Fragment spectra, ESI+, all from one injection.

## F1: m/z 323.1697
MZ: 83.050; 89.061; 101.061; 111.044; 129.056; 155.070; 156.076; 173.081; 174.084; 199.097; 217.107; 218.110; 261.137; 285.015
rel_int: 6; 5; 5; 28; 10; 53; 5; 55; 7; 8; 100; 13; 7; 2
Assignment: The ion is C14H27O8+. Likely class: Fatty Acyls. It comes off at 0.2 min.
Assigned peaks: 83.050 C5H7O+; 89.061 C4H9O2+; 101.061 C5H9O2+; 111.044 C6H7O2+; 129.056 C6H9O3+ (loss of C8H18O5); 173.081 C8H13O4+ (loss of C6H14O4); 217.107 C10H17O5+ (loss of C4H10O3)

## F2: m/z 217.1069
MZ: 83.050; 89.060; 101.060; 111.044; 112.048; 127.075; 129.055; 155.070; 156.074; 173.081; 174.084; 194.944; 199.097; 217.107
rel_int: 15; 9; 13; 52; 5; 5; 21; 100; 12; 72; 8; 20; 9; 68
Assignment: The ion is C10H17O5+. It comes off at 0.2 min.
Assigned peaks: 83.050 C5H7O+ (loss of C5H10O4); 89.060 C4H9O2+ (loss of C6H8O3); 101.060 C5H9O2+ (loss of C5H8O3); 111.044 C6H7O2+ (loss of C4H10O3); 127.075 C7H11O2+ (loss of C3H6O3); 129.055 C6H9O3+ (loss of C4H8O2); 173.081 C8H13O4+ (loss of C2H4O); 199.097 C10H15O4+ (loss of H2O); 217.107 precursor

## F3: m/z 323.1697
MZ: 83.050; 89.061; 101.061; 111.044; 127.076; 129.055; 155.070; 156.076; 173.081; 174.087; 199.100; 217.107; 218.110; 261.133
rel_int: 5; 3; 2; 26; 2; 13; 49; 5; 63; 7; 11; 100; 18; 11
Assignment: The ion is C14H27O8+. Likely class: Fatty Acyls. It comes off at 0.3 min.
Assigned peaks: 83.050 C5H7O+; 111.044 C6H7O2+; 129.055 C6H9O3+ (loss of C8H18O5); 173.081 C8H13O4+ (loss of C6H14O4); 217.107 C10H17O5+ (loss of C4H10O3); 261.133 C12H21O6+ (loss of C2H6O2)

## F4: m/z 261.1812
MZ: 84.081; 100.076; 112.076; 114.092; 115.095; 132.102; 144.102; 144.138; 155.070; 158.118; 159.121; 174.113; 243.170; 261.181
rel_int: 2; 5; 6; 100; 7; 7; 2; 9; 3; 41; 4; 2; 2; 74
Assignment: Likely formula C12H24N2O4 ([M+H]+, ion C12H25N2O4+). It comes off at 0.3 min.
Chance of each structure for C12H24N2O4 [M+H]+: 12% [O-][N+]1(CCOCCN2CCOCC2)CCOCC1 (in silico); 88% none of these
Assigned peaks: 100.076 C5H10NO+ (loss of C7H15NO3); 112.076 C6H10NO+ (loss of C6H15NO3); 114.092 C6H12NO+ (loss of C6H13NO3); 132.102 C6H14NO2+ (loss of C6H11NO2); 144.138 C8H18NO+ (loss of C4H7NO3); 158.118 C8H16NO2+ (loss of C4H9NO2); 261.181 precursor

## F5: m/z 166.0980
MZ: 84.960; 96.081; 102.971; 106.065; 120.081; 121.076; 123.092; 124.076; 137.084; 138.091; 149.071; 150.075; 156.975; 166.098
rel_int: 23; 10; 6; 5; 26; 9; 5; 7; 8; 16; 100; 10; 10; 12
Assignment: Likely formula C8H11N3O ([M+H]+, ion C8H12N3O+). It comes off at 0.4 min.
Chance of each structure for C8H11N3O [M+H]+: 17% (3-amino-4-methylphenyl)urea, Cc1ccc(NC(N)=O)cc1N; 3% (5-amino-2-methylphenyl)urea, Cc1ccc(N)cc1NC(N)=O; 80% none of these
Assigned peaks: 96.081 C6H10N+ (loss of C2H2N2O); 106.065 C7H8N+ (loss of CH4N2O); 121.076 C7H9N2+ (loss of CH3NO); 123.092 C7H11N2+ (loss of HNCO); 124.076 C7H10NO+ (loss of CH2N2); 149.071 C8H9N2O+ (loss of NH3); 166.098 precursor

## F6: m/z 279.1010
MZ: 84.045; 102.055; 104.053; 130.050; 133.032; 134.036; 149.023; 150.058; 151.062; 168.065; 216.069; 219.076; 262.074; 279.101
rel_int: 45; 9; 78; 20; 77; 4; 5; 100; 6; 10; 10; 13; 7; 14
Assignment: Level 2: gamma-Glutamylmethionine | C10H18N2O5S | [M+H]+ | CSCCC(N=C(O)CCC(N)C(=O)O)C(=O)O. Belongs to Carboxylic acids and derivatives. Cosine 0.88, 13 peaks. It comes off at 0.5 min.
Assigned peaks: 84.045 C4H6NO+ (loss of C6H13NO4S); 102.055 C4H8NO2+ from *CCC(N)C(=O)O; 104.053 C4H10NS+ (loss of C6H9NO5); 130.050 C5H8NO3+ (loss of C5H11NO2S); 133.032 C5H9O2S+ from *C(CCSC)C(=O)O; 150.058 C5H12NO2S+ (loss of C5H7NO3); 168.065 C8H10NO3+ (loss of C2H9NO2S); 216.069 C9H14NO3S+ (loss of CH5NO2); 262.074 C10H16NO5S+ (loss of NH3); 279.101 precursor

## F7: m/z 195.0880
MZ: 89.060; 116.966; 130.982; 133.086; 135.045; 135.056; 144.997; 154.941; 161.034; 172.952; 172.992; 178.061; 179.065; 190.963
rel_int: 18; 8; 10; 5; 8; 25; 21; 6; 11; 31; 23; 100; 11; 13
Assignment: The ion is C8H11N4O2+. It comes off at 0.5 min.
Chance of each structure for C8H10N4O2 [M+H]+: 38% [3-(carbamoylamino)phenyl]urea, NC(=O)Nc1cccc(NC(N)=O)c1; 4% 3-(2-carbamoylhydrazinyl)benzamide, NC(=O)NNc1cccc(C(N)=O)c1; 58% none of these
Assigned peaks: 135.056 C7H7N2O+ (loss of CH4N2O); 178.061 C8H8N3O2+ (loss of NH3)

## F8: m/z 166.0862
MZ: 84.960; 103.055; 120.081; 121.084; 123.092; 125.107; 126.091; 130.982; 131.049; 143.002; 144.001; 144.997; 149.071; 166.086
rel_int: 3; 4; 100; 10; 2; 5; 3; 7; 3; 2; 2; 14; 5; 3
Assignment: Phenylalanine, NC(Cc1ccccc1)C(=O)O; C9H11NO2, [M+H]+. No standard was run. Likely class: Carboxylic acids and derivatives. It comes off at 0.5 min.
Chance of each structure for C9H11NO2 [M+H]+: 92% Phenylalanine, NC(Cc1ccccc1)C(=O)O; 8% none of these
Assigned peaks: 120.081 C8H10N+ phenylalanine immonium; 166.086 precursor

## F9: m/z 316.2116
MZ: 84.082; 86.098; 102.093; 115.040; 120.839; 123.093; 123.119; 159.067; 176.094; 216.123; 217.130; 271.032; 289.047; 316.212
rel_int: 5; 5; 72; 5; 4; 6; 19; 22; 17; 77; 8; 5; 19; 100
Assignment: Likely formula C16H29NO5 ([M+H]+, ion C16H30NO5+). It comes off at 0.6 min.
Chance of each structure for C16H29NO5 [M+H]+: 37% COC(=O)CCC(=O)OCCN1C(C)(C)CC(O)CC1(C)C; 4% C=C(CC(=O)OC)OOCCN1C(C)(C)CC(O)CC1(C)C; 3% CC1(C)CC(O)CC(C)(C)N1CCOC(=O)CCCC(=O)O (in silico); 56% none of these
Assigned peaks: 84.082 C5H10N+; 86.098 C5H12N+; 102.093 C5H12NO+; 115.040 C5H7O3+; 123.119 C9H15+ (loss of C7H15NO5); 159.067 C7H11O4+ (loss of C9H19NO); 216.123 C10H18NO4+ (loss of C6H12O); 316.212 precursor

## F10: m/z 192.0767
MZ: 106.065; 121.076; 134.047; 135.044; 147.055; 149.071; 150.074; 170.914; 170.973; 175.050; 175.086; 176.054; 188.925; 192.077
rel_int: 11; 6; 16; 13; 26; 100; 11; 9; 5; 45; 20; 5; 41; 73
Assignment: Likely formula C9H9N3O2 ([M+H]+, ion C9H10N3O2+). It comes off at 0.6 min.
Assigned peaks: 106.065 C7H8N+ (loss of C2H2N2O2); 121.076 C7H9N2+ (loss of C2HNO2); 135.044 C8H7O2+ (loss of CH3N3); 147.055 C8H7N2O+ (loss of CH3NO); 149.071 C8H9N2O+ (loss of HNCO); 175.050 C9H7N2O2+ (loss of NH3); 192.077 precursor

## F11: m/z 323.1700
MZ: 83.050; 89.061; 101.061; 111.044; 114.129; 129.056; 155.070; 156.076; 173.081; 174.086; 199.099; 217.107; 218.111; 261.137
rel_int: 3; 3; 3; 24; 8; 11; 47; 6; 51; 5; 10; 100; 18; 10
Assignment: The ion is C14H27O8+. Likely class: Fatty Acyls. It comes off at 0.6 min.
Assigned peaks: 111.044 C6H7O2+; 129.056 C6H9O3+ (loss of C8H18O5); 173.081 C8H13O4+ (loss of C6H14O4); 217.107 C10H17O5+ (loss of C4H10O3)

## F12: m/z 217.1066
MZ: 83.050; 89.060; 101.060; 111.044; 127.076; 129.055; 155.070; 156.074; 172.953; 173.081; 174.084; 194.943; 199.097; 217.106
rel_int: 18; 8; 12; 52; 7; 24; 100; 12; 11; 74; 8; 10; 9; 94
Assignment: The ion is C10H17O5+. It comes off at 0.7 min.
Assigned peaks: 83.050 C5H7O+ (loss of C5H10O4); 89.060 C4H9O2+ (loss of C6H8O3); 101.060 C5H9O2+ (loss of C5H8O3); 111.044 C6H7O2+ (loss of C4H10O3); 127.076 C7H11O2+ (loss of C3H6O3); 129.055 C6H9O3+ (loss of C4H8O2); 173.081 C8H13O4+ (loss of C2H4O); 199.097 C10H15O4+ (loss of H2O); 217.106 precursor

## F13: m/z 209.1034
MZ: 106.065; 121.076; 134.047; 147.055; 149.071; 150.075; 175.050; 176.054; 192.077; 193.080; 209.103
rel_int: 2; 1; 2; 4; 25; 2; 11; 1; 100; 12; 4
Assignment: The ion is C9H13N4O2+. It comes off at 0.7 min.
Assigned peaks: 149.071 C8H9N2O+ (loss of CH4N2O); 192.077 C9H10N3O2+ (loss of NH3); 209.103 precursor

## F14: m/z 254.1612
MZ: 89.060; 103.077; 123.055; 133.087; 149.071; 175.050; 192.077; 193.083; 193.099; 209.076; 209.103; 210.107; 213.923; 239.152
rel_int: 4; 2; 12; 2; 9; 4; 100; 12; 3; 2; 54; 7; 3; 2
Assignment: Unknown. It comes off at 0.7 min.

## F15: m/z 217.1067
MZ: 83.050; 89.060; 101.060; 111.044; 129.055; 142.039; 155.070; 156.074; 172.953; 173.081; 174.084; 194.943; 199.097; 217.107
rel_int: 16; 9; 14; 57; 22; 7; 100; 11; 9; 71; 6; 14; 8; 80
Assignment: The ion is C10H17O5+. May be an in-source fragment. It comes off at 0.8 min.
Assigned peaks: 83.050 C5H7O+ (loss of C5H10O4); 89.060 C4H9O2+ (loss of C6H8O3); 101.060 C5H9O2+ (loss of C5H8O3); 111.044 C6H7O2+ (loss of C4H10O3); 129.055 C6H9O3+ (loss of C4H8O2); 173.081 C8H13O4+ (loss of C2H4O); 199.097 C10H15O4+ (loss of H2O); 217.107 precursor

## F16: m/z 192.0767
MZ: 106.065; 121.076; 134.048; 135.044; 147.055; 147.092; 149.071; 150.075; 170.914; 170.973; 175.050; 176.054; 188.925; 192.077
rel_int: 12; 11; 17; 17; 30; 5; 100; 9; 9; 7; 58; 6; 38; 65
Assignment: Likely formula C9H9N3O2 ([M+H]+, ion C9H10N3O2+). It comes off at 0.8 min.
Assigned peaks: 106.065 C7H8N+ (loss of C2H2N2O2); 121.076 C7H9N2+ (loss of C2HNO2); 135.044 C8H7O2+ (loss of CH3N3); 147.055 C8H7N2O+ (loss of CH3NO); 149.071 C8H9N2O+ (loss of HNCO); 175.050 C9H7N2O2+ (loss of NH3); 192.077 precursor

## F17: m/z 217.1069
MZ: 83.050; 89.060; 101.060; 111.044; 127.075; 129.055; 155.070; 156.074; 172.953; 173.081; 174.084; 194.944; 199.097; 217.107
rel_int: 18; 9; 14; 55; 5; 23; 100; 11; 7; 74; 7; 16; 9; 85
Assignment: The ion is C10H17O5+. May be an in-source fragment. It comes off at 0.9 min.
Assigned peaks: 83.050 C5H7O+ (loss of C5H10O4); 89.060 C4H9O2+ (loss of C6H8O3); 101.060 C5H9O2+ (loss of C5H8O3); 111.044 C6H7O2+ (loss of C4H10O3); 127.075 C7H11O2+ (loss of C3H6O3); 129.055 C6H9O3+ (loss of C4H8O2); 173.081 C8H13O4+ (loss of C2H4O); 199.097 C10H15O4+ (loss of H2O); 217.107 precursor

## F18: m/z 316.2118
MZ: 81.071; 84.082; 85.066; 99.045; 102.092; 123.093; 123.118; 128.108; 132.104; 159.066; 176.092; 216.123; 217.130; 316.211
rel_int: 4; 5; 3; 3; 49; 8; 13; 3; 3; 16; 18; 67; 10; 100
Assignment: Likely formula C16H29NO5 ([M+H]+, ion C16H30NO5+). It comes off at 0.9 min.
Chance of each structure for C16H29NO5 [M+H]+: 37% COC(=O)CCC(=O)OCCN1C(C)(C)CC(O)CC1(C)C; 4% C=C(CC(=O)OC)OOCCN1C(C)(C)CC(O)CC1(C)C; 3% CC1(C)CC(O)CC(C)(C)N1CCOC(=O)CCCC(=O)O (in silico); 56% none of these
Assigned peaks: 81.071 C6H9+; 84.082 C5H10N+; 85.066 C5H9O+; 99.045 C5H7O2+; 102.092 C5H12NO+; 123.118 C9H15+ (loss of C7H15NO5); 128.108 C7H14NO+ (loss of C9H16O4); 132.104 C6H14NO2+ (loss of C10H16O3); 159.066 C7H11O4+ (loss of C9H19NO); 176.092 C7H14NO4+ (loss of C9H16O); 216.123 C10H18NO4+ (loss of C6H12O); 316.211 precursor

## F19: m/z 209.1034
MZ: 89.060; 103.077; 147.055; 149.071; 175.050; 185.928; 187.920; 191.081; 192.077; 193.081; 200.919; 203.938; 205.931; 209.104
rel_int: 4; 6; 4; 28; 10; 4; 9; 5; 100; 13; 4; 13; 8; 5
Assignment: The ion is C9H13N4O2+. It comes off at 0.9 min.
Chance of each structure: 19% [3-(carbamoylamino)-4-methylphenyl]urea, Cc1ccc(NC(N)=O)cc1NC(N)=O as [M+H]+; 6% [3-(carbamoylamino)-2-methylphenyl]urea, Cc1c(NC(N)=O)cccc1NC(N)=O as [M+H]+; 5% (3-isocyanato-4-methylphenyl)urea, Cc1ccc(NC(N)=O)cc1N=C=O as [M+NH4]+; 70% none of these
Assigned peaks: 103.077 C5H11O2+ (loss of C4H2N4); 147.055 C8H7N2O+ (loss of CH6N2O); 149.071 C8H9N2O+ (loss of CH4N2O); 192.077 C9H10N3O2+ (loss of NH3); 209.104 precursor

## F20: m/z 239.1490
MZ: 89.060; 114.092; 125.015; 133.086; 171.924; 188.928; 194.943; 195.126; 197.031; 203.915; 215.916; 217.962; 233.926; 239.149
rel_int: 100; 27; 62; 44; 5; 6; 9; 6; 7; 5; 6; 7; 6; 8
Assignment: The ion is C10H23O6+. Likely class: Organooxygen compounds. May be an in-source fragment. It comes off at 0.9 min.
Assigned peaks: 89.060 C4H9O2+ (loss of C6H14O4); 239.149 precursor

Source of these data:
Organism: Homo sapiens
Acquired on: Q Exactive
Study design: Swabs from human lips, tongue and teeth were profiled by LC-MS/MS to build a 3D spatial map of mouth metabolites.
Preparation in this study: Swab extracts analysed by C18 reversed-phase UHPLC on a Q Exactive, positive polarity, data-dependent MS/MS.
Material: mouth swab
Method: C18 RP-UHPLC, Q Exactive, positive mode
Data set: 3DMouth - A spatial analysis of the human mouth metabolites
Tags: Human, Swab, Mouth, Teeth
